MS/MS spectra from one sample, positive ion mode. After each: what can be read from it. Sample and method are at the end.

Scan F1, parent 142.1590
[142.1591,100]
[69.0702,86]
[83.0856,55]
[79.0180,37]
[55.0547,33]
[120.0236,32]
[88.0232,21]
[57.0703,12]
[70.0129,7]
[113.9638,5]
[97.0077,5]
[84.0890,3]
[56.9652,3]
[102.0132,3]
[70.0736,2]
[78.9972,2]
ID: Ion formula C9H20N+; adduct and structure open. Elutes at 3.6 min.
Fragment ions: 142.1591 precursor; 83.0856 C6H11+; 69.0702 C5H9+; 57.0703 C4H9+; 55.0547 C4H7+

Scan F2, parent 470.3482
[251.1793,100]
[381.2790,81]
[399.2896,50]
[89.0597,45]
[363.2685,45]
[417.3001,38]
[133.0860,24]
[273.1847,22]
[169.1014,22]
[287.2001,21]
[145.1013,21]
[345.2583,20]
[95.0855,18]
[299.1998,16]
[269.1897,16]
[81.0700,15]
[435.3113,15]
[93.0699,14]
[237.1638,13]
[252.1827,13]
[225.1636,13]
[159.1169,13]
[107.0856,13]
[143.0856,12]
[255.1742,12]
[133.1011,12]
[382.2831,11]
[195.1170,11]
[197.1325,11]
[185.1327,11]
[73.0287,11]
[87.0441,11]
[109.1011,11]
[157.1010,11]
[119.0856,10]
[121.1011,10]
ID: Ion C26H48NO6+, likely [M+NH4]+ of C26H44O6; structure open. Class: Steroids and steroid derivatives. Elutes at 4.1 min.
Ranked candidates for C26H44O6 [M+NH4]+: 0.09 CCC1C(O)C2C(CC(O)C3(C)C2CC(O)C3C(C)CCC(=O)O)C2(C)CCC(O)CC12; 0.03 CC(C=CC(C)C1CC(O)C2C1(C)CCC1C3(C)CCC(O)C(O)C3C(O)CC12O)CO; 0.88 other
Fragment ions: 435.3113 C26H43O5+; 417.3001 C26H41O4+; 399.2896 C26H39O3+; 381.2790 C26H37O2+; 255.1742 C18H23O+; 251.1793 C19H23+; 237.1638 C18H21+; 225.1636 C17H21+; 197.1325 C15H17+; 195.1170 C15H15+; 185.1327 C14H17+; 169.1014 C13H13+; 159.1169 C12H15+; 157.1010 C12H13+; 145.1013 C11H13+; 143.0856 C11H11+; 121.1011 C9H13+; 119.0856 C9H11+; 109.1011 C8H13+; 107.0856 C8H11+; 95.0855 C7H11+; 93.0699 C7H9+; 87.0441 C4H7O2+; 81.0700 C6H9+; 73.0287 C3H5O2+

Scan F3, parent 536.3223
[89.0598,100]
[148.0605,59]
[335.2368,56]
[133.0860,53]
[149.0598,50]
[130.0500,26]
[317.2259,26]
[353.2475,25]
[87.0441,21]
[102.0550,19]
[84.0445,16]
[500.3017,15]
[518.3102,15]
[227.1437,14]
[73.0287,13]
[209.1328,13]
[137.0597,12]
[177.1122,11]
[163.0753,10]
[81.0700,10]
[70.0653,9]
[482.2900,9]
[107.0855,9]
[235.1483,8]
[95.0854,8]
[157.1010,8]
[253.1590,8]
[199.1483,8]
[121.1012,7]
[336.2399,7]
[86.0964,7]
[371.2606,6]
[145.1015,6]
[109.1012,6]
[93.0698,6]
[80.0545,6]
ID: Ion C29H46NO8+, likely [M+H]+ of C29H45NO8; structure open. Class: Steroids and steroid derivatives. Elutes at 4.1 min.
Fragment ions: 518.3102 C29H44NO7+; 500.3017 C29H42NO6+; 482.2900 C29H40NO5+; 353.2475 C24H33O2+; 253.1590 C18H21O+; 235.1483 C18H19+; 227.1437 C16H19O+; 209.1328 C16H17+; 199.1483 C15H19+; 163.0753 C10H11O2+; 157.1010 C12H13+; 149.0598 C9H9O2+; 148.0605 C5H10NO4+; 145.1015 C11H13+; 137.0597 C8H9O2+; 130.0500 C5H8NO3+; 121.1012 C9H13+; 109.1012 C8H13+; 107.0855 C8H11+; 102.0550 C4H8NO2+; 95.0854 C7H11+; 93.0698 C7H9+; 87.0441 C4H7O2+; 86.0964 C5H12N+; 84.0445 C4H6NO+; 81.0700 C6H9+; 73.0287 C3H5O2+; 70.0653 C4H8N+

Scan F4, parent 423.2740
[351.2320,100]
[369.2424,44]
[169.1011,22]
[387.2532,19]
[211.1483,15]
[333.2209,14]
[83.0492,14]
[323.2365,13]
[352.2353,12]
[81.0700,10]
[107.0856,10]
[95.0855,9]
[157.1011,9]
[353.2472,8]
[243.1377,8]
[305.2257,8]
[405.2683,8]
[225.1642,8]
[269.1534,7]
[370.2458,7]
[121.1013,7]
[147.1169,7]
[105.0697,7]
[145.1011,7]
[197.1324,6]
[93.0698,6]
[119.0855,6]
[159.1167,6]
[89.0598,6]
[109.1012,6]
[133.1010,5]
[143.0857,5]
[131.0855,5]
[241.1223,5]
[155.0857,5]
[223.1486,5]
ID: Ion C24H39O6+, likely [M+H]+ of C24H38O6; structure open. Elutes at 4.3 min.
Ranked candidates for C24H38O6 [M+H]+: 0.23 CC(CCC(=O)O)C1CCC2C3C(O)CC4CC(O)CCC4(C)C3C(=O)C(O)C12C; 0.14 CC(CCC(=O)O)C1CCC2C3C(=O)C(O)C4CC(O)CCC4(C)C3CC(O)C12C; 0.04 CC(CCC(=O)O)C1CCC2C3C(O)CC4CC(O)CCC4(C)C3(O)CC(=O)C12C; 0.59 other
Fragment ions: 387.2532 C24H35O4+; 369.2424 C24H33O3+; 351.2320 C24H31O2+; 333.2209 C24H29O+; 323.2365 C23H31O+; 305.2257 C23H29+; 225.1642 C17H21+; 223.1486 C17H19+; 211.1483 C16H19+; 197.1324 C15H17+; 169.1011 C13H13+; 159.1167 C12H15+; 157.1011 C12H13+; 155.0857 C12H11+; 147.1169 C11H15+; 145.1011 C11H13+; 143.0857 C11H11+; 131.0855 C10H11+; 121.1013 C9H13+; 119.0855 C9H11+; 109.1012 C8H13+; 107.0856 C8H11+; 105.0697 C8H9+; 95.0855 C7H11+; 93.0698 C7H9+; 83.0492 C5H7O+; 81.0700 C6H9+

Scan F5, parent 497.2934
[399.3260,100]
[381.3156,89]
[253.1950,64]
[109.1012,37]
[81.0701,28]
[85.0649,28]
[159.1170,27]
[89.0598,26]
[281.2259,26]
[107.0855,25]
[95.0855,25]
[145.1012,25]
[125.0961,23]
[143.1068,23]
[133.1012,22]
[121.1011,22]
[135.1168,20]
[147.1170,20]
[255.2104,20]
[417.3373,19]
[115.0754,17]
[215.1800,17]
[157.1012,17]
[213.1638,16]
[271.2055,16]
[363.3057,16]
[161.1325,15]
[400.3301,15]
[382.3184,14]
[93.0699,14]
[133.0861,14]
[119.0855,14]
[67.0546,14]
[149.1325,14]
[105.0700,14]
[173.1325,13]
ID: Ion formula C27H45O6S+; adduct and structure open. Class: Steroids and steroid derivatives. Elutes at 4.3 min.
Fragment ions: 417.3373 C27H45O3+; 399.3260 C27H43O2+; 281.2259 C21H29+; 271.2055 C19H27O+; 255.2104 C19H27+; 253.1950 C19H25+; 215.1800 C16H23+; 213.1638 C16H21+; 173.1325 C13H17+; 161.1325 C12H17+; 159.1170 C12H15+; 157.1012 C12H13+; 149.1325 C11H17+; 147.1170 C11H15+; 145.1012 C11H13+; 143.1068 C8H15O2+; 135.1168 C10H15+; 125.0961 C8H13O+; 121.1011 C9H13+; 119.0855 C9H11+; 115.0754 C6H11O2+; 109.1012 C8H13+; 107.0855 C8H11+; 105.0700 C8H9+; 95.0855 C7H11+; 93.0699 C7H9+; 85.0649 C5H9O+; 81.0701 C6H9+; 67.0546 C5H7+

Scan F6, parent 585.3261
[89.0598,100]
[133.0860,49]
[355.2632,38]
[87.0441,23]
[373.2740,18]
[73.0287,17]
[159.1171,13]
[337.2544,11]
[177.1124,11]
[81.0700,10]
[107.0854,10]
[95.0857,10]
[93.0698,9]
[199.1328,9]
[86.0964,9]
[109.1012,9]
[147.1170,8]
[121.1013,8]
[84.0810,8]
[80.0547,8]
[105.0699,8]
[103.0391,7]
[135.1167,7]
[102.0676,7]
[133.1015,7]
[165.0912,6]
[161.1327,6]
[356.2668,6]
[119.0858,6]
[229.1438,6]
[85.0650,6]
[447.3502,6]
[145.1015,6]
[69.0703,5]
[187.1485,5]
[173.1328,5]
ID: Ion formula C30H49O11+; adduct and structure open. This ion alone may not settle the call. Elutes at 4.4 min.
Fragment ions: 373.2740 C24H37O3+; 355.2632 C24H35O2+; 229.1438 C12H21O4+; 199.1328 C11H19O3+; 187.1485 C14H19+; 177.1124 C8H17O4+; 173.1328 C13H17+; 165.0912 C10H13O2+; 161.1327 C12H17+; 159.1171 C12H15+; 147.1170 C11H15+; 145.1015 C11H13+; 135.1167 C10H15+; 121.1013 C9H13+; 119.0858 C9H11+; 109.1012 C8H13+; 107.0854 C8H11+; 105.0699 C8H9+; 103.0391 C4H7O3+; 95.0857 C7H11+; 93.0698 C7H9+; 89.0598 C4H9O2+; 87.0441 C4H7O2+; 85.0650 C5H9O+; 81.0700 C6H9+; 73.0287 C3H5O2+; 69.0703 C5H9+

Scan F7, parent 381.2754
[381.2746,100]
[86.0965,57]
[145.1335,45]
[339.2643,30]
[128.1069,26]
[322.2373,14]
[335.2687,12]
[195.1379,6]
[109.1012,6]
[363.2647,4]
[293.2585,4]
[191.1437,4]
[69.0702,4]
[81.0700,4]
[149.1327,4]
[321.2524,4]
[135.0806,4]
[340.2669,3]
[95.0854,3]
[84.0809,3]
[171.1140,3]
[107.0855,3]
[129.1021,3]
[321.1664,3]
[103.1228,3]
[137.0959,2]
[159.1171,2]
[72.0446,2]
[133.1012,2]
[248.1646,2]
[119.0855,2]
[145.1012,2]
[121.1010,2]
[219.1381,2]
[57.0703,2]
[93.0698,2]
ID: Level 4: C21H36N2O4 | [M+H]+. Elutes at 4.4 min.
Fragment ions: 381.2746 precursor; 363.2647 C21H35N2O3+; 339.2643 C19H35N2O3+; 335.2687 C20H35N2O2+; 322.2373 C19H32NO3+; 321.2524 C19H33N2O2+; 293.2585 C18H33N2O+; 195.1379 C12H19O2+; 191.1437 C13H19O+; 159.1171 C12H15+; 149.1327 C11H17+; 145.1335 C7H17N2O+; 137.0959 C9H13O+; 135.0806 C9H11O+; 129.1021 C6H13N2O+; 128.1069 C7H14NO+; 109.1012 C8H13+; 107.0855 C8H11+; 103.1228 C5H15N2+; 95.0854 C7H11+; 86.0965 C5H12N+; 84.0809 C5H10N+; 81.0700 C6H9+; 69.0702 C5H9+

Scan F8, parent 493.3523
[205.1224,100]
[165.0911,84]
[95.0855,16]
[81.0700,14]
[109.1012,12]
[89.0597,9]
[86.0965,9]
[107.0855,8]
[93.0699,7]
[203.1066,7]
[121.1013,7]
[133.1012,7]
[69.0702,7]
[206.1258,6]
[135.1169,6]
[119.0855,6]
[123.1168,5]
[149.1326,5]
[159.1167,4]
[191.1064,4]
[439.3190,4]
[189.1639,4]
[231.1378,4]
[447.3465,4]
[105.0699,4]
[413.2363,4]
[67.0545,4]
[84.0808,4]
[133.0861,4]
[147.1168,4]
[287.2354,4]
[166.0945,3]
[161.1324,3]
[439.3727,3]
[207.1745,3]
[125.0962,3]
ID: Ion formula C29H49O6+; adduct and structure open. Class: Prenol lipids. Elutes at 4.5 min.
Fragment ions: 439.3190 C29H43O3+; 205.1224 C13H17O2+; 203.1066 C13H15O2+; 191.1064 C12H15O2+; 165.0911 C10H13O2+; 159.1167 C12H15+; 149.1326 C11H17+; 135.1169 C10H15+; 123.1168 C9H15+; 121.1013 C9H13+; 119.0855 C9H11+; 109.1012 C8H13+; 107.0855 C8H11+; 95.0855 C7H11+; 93.0699 C7H9+; 81.0700 C6H9+; 69.0702 C5H9+

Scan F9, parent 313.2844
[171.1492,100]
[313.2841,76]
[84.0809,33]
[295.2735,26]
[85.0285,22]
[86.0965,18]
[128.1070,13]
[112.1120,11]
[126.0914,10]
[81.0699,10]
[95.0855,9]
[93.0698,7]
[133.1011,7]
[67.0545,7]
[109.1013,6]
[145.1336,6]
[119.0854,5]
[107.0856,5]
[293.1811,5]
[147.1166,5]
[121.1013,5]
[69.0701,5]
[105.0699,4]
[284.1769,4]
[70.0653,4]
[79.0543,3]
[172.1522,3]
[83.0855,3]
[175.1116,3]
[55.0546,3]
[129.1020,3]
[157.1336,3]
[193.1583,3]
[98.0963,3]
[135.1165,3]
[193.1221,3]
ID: Ion formula probably C18H37N2O2+. Elutes at 4.5 min.
Fragment ions: 313.2841 precursor; 295.2735 C18H35N2O+; 171.1492 C9H19N2O+; 147.1166 C11H15+; 145.1336 C7H17N2O+; 128.1070 C7H14NO+; 126.0914 C7H12NO+; 121.1013 C9H13+; 119.0854 C9H11+; 112.1120 C7H14N+; 109.1013 C8H13+; 107.0856 C8H11+; 105.0699 C8H9+; 95.0855 C7H11+; 93.0698 C7H9+; 86.0965 C5H12N+; 85.0285 C4H5O2+; 84.0809 C5H10N+; 81.0699 C6H9+; 69.0701 C5H9+; 67.0545 C5H7+

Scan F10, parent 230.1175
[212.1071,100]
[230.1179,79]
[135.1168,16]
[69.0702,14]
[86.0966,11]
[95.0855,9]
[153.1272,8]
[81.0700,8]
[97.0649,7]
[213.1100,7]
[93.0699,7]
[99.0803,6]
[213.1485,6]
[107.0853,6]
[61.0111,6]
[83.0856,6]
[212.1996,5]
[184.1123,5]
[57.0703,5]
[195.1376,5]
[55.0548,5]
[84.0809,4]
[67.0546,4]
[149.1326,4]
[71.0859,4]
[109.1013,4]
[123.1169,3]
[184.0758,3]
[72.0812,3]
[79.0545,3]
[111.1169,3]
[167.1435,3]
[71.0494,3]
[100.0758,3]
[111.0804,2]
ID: Ion C14H16NO2+, likely [M+H]+ of C14H15NO2; structure open. Elutes at 4.5 min.
Fragment ions: 230.1179 precursor; 212.1071 C14H14NO+; 184.1123 C13H14N+; 107.0853 C8H11+; 99.0803 C6H11O+; 97.0649 C6H9O+; 95.0855 C7H11+; 93.0699 C7H9+; 84.0809 C5H10N+; 83.0856 C6H11+; 81.0700 C6H9+; 69.0702 C5H9+; 67.0546 C5H7+; 57.0703 C4H9+; 55.0548 C4H7+

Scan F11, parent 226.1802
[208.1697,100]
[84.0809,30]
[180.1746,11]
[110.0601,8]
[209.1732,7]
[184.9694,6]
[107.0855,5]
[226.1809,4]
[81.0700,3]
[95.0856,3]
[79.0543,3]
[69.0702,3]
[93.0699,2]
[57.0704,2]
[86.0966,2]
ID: Ion C13H24NO2+, likely [M+H]+ of C13H23NO2; structure open. Elutes at 4.5 min.
Fragment ions: 226.1809 precursor; 208.1697 C13H22NO+; 180.1746 C12H22N+; 110.0601 C6H8NO+; 107.0855 C8H11+; 84.0809 C5H10N+

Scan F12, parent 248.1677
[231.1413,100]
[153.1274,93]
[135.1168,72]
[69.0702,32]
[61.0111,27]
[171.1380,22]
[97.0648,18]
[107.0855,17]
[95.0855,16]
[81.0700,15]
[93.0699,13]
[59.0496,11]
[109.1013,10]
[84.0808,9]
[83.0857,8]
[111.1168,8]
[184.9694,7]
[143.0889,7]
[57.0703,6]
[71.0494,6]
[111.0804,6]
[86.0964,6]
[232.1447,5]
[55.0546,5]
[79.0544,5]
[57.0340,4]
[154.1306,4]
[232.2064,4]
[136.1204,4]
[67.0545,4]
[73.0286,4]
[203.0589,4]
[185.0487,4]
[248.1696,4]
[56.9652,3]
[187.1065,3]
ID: Ion formula C12H26NO2S+; adduct and structure open. Elutes at 4.5 min.
Fragment ions: 248.1696 precursor; 231.1413 C12H23O2S+; 171.1380 C10H19O2+; 153.1274 C10H17O+; 143.0889 C8H15S+; 135.1168 C10H15+; 111.1168 C8H15+; 111.0804 C7H11O+; 109.1013 C8H13+; 107.0855 C8H11+; 97.0648 C6H9O+; 95.0855 C7H11+; 93.0699 C7H9+; 86.0964 C5H12N+; 84.0808 C5H10N+; 83.0857 C6H11+; 81.0700 C6H9+; 79.0544 C6H7+; 71.0494 C4H7O+; 69.0702 C5H9+; 61.0111 C2H5S+; 59.0496 C3H7O+; 57.0703 C4H9+; 57.0340 C3H5O+; 55.0546 C4H7+

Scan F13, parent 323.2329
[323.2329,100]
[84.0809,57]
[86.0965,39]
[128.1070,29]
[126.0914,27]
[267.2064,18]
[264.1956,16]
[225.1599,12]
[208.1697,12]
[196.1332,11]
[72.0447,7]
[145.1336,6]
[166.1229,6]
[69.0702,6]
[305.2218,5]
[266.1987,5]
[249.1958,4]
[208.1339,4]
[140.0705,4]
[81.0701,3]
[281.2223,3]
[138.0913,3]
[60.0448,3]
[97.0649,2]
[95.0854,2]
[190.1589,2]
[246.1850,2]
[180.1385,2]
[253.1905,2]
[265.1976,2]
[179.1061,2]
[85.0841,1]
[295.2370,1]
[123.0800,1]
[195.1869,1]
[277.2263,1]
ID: Ion C18H31N2O3+, likely [M+H]+ of C18H30N2O3; structure open. Elutes at 4.5 min.
Fragment ions: 323.2329 precursor; 305.2218 C18H29N2O2+; 281.2223 C16H29N2O2+; 267.2064 C15H27N2O2+; 264.1956 C16H26NO2+; 249.1958 C15H25N2O+; 225.1599 C12H21N2O2+; 208.1697 C13H22NO+; 208.1339 C12H18NO2+; 196.1332 C11H18NO2+; 166.1229 C10H16NO+; 145.1336 C7H17N2O+; 140.0705 C7H10NO2+; 138.0913 C8H12NO+; 128.1070 C7H14NO+; 126.0914 C7H12NO+; 97.0649 C6H9O+; 95.0854 C7H11+; 86.0965 C5H12N+; 84.0809 C5H10N+; 81.0701 C6H9+; 72.0447 C3H6NO+; 69.0702 C5H9+; 60.0448 C2H6NO+

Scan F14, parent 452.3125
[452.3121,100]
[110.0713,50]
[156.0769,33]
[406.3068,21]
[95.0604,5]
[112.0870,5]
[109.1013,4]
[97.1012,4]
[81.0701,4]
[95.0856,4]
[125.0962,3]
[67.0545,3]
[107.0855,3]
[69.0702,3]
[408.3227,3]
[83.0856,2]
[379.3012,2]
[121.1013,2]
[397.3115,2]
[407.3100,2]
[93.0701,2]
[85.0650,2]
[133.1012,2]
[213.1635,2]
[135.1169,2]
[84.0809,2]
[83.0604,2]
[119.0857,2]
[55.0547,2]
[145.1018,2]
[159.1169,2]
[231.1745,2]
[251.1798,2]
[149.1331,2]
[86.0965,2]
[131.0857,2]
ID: Level 3: related to the [M+H-H2O]+ ion of His-CA, CC(CCC(=O)NC(Cc1c[nH]cn1)C(=O)O)C1CCC2C3C(O)CC4CC(O)CCC4(C)C3CC(O)C12C, with -C6H4 (-76.0313 Da). That gives C24H42N3O5+. The formula is firmer than the structure. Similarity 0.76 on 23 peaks. Elutes at 4.7 min.
Fragment ions: 452.3121 precursor; 213.1635 C16H21+; 159.1169 C12H15+; 156.0769 C6H10N3O2+; 149.1331 C11H17+; 145.1018 C11H13+; 135.1169 C10H15+; 131.0857 C10H11+; 125.0962 C8H13O+; 121.1013 C9H13+; 119.0857 C9H11+; 112.0870 C5H10N3+; 110.0713 C5H8N3+; 109.1013 C8H13+; 107.0855 C8H11+; 95.0856 C7H11+; 95.0604 C5H7N2+; 93.0701 C7H9+; 85.0650 C5H9O+; 83.0856 C6H11+; 83.0604 C4H7N2+; 81.0701 C6H9+; 69.0702 C5H9+; 67.0545 C5H7+; 55.0547 C4H7+

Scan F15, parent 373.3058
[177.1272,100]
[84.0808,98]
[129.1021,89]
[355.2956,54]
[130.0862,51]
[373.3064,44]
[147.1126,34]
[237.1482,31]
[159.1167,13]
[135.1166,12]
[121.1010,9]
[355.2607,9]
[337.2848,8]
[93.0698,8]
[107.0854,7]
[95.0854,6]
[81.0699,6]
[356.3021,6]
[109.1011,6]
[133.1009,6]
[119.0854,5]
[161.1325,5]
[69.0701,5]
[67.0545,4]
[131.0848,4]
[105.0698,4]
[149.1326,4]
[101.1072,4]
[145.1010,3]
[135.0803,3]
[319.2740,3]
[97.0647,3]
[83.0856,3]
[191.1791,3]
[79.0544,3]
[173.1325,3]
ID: Ion C20H41N2O4+, likely [M+H]+ of C20H40N2O4; structure open. Class: Carboxylic acids and derivatives. Elutes at 4.8 min.
Ranked candidates for C20H40N2O4 [M+H]+: 0.12 3-hydroxytetradecanoyl lysine, CCCCCCCCCCCC(O)CC(=O)NC(CCCCN)C(=O)O (in silico); 0.88 other
Fragment ions: 373.3064 precursor; 355.2956 C20H39N2O3+; 337.2848 C20H37N2O2+; 177.1272 C12H17O+; 161.1325 C12H17+; 159.1167 C12H15+; 149.1326 C11H17+; 147.1126 C6H15N2O2+; 135.1166 C10H15+; 131.0848 C10H11+; 130.0862 C6H12NO2+; 129.1021 C6H13N2O+; 121.1010 C9H13+; 119.0854 C9H11+; 109.1011 C8H13+; 107.0854 C8H11+; 105.0698 C8H9+; 95.0854 C7H11+; 93.0698 C7H9+; 84.0808 C5H10N+; 81.0699 C6H9+; 69.0701 C5H9+; 67.0545 C5H7+

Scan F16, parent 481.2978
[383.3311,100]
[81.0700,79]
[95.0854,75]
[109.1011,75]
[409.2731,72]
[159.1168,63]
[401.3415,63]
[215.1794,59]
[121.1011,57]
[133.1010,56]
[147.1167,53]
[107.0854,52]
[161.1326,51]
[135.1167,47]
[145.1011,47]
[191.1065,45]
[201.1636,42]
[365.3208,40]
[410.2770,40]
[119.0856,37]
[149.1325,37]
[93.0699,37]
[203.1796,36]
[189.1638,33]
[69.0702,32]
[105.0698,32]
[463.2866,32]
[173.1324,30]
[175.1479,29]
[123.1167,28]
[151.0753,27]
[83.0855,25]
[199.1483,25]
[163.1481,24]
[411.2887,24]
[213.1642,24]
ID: Precursor ion composition C27H45O5S+; no structure assigned. Elutes at 4.8 min.
Fragment ions: 463.2866 C27H43O4S+; 411.2887 C27H39O3+; 409.2731 C27H37O3+; 401.3415 C27H45O2+; 383.3311 C27H43O+; 215.1794 C16H23+; 213.1642 C16H21+; 203.1796 C15H23+; 201.1636 C15H21+; 199.1483 C15H19+; 191.1065 C12H15O2+; 189.1638 C14H21+; 175.1479 C13H19+; 173.1324 C13H17+; 163.1481 C12H19+; 161.1326 C12H17+; 159.1168 C12H15+; 151.0753 C9H11O2+; 149.1325 C11H17+; 147.1167 C11H15+; 145.1011 C11H13+; 135.1167 C10H15+; 123.1167 C9H15+; 121.1011 C9H13+; 119.0856 C9H11+; 109.1011 C8H13+; 107.0854 C8H11+; 105.0698 C8H9+; 95.0854 C7H11+; 93.0699 C7H9+; 83.0855 C6H11+; 81.0700 C6H9+; 69.0702 C5H9+

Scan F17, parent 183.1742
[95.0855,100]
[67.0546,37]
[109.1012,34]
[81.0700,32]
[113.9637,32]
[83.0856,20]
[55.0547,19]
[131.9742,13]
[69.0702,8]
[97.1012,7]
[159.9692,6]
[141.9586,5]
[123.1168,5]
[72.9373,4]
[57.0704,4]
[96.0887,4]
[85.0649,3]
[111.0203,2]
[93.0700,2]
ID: Ion formula C12H23O+; adduct and structure open. Elutes at 4.9 min.
Ranked candidates for C12H22O [M+H]+: 0.05 dodec-6-en-2-one, CCCCCC=CCCCC(C)=O; 0.95 other
Fragment ions: 123.1168 C9H15+; 109.1012 C8H13+; 97.1012 C7H13+; 95.0855 C7H11+; 83.0856 C6H11+; 81.0700 C6H9+; 69.0702 C5H9+; 67.0546 C5H7+; 55.0547 C4H7+

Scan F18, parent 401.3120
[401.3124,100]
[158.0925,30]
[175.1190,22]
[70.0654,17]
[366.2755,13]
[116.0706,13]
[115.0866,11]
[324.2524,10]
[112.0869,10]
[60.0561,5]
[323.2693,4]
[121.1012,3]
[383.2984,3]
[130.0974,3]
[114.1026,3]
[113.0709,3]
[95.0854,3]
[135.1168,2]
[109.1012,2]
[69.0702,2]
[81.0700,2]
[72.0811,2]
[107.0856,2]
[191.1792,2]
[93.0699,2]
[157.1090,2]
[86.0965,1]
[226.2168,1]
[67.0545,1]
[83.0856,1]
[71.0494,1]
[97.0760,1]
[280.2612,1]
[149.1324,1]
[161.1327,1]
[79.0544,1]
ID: Level 2: 3-hydroxytetradecanoyl arginine | C20H40N4O4 | [M+H]+ | CCCCCCCCCCCC(O)CC(=O)NC(CCCNC(=N)N)C(=O)O The spectrum does not place double bonds or branches. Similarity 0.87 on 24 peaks. Elutes at 4.9 min.
Fragment ions: 401.3124 precursor; 366.2755 C20H36N3O3+; 324.2524 C19H34NO3+; 323.2693 C19H35N2O2+; 226.2168 C14H28NO+; 175.1190 C6H15N4O2+; 158.0925 C6H12N3O2+; 157.1090 C6H13N4O+; 130.0974 C5H12N3O+; 116.0706 C5H10NO2+; 115.0866 C5H11N2O+; 114.1026 C5H12N3+; 113.0709 C5H9N2O+; 112.0869 C5H10N3+; 95.0854 C7H11+; 83.0856 C6H11+; 72.0811 C4H10N+; 71.0494 C4H7O+; 70.0654 C4H8N+; 69.0702 C5H9+

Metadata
Organism or sample type: Homo sapiens
Acquired on: Q Exactive
Study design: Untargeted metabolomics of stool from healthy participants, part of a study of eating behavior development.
Clinical group: healthy
Extract: ethanol-water (9:1)
Method: C18 RP-UHPLC, Q Exactive, positive mode
Material: stool
Project: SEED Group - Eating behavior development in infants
